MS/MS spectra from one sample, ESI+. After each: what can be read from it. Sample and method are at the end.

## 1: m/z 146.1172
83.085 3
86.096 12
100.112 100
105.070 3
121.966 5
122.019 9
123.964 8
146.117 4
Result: Composition C7H16NO2+; not identified further. Class: Carboxylic acids and derivatives. tR 2.6 min.
Fragment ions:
- 146.117 = precursor
- 100.112 = C6H14N+
- 86.096 = C5H12N+

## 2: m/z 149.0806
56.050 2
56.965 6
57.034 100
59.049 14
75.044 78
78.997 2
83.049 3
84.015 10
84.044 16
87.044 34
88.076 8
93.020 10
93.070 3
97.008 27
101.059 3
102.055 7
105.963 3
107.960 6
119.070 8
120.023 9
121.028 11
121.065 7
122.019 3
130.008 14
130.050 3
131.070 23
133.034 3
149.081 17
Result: Composition C6H13O4+; not identified further. tR 2.6 min.
Fragment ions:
- 149.081 = precursor
- 131.070 = C6H11O3+
- 119.070 = C5H11O3+
- 87.044 = C4H7O2+
- 75.044 = C3H7O2+
- 59.049 = C3H7O+
- 57.034 = C3H5O+

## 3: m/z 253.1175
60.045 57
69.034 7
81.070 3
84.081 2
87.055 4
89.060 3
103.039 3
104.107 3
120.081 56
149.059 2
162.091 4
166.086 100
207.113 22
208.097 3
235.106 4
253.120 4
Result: Formula C12H16N2O4, ion [M+H]+. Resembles Ser-phe (C(=O)(O)C(Cc1ccccc1)NC(=O)C(N)CO) but not peak for peak; possibly an isomer. Class: Organic acids and derivatives / Carboxylic acids and derivatives. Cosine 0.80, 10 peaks. tR 2.6 min.
Fragment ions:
- 253.120 = precursor
- 207.113 = C11H15N2O2+
- 166.086 = C9H12NO2+
- 162.091 = C10H12NO+
- 149.059 = C9H9O2+
- 120.081 = C8H10N+
- 87.055 = C3H7N2O+
- 84.081 = C5H10N+
- 81.070 = C6H9+
- 60.045 = C2H6NO+

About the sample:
Source: Felis chaus
Acquired on: Q Exactive
Study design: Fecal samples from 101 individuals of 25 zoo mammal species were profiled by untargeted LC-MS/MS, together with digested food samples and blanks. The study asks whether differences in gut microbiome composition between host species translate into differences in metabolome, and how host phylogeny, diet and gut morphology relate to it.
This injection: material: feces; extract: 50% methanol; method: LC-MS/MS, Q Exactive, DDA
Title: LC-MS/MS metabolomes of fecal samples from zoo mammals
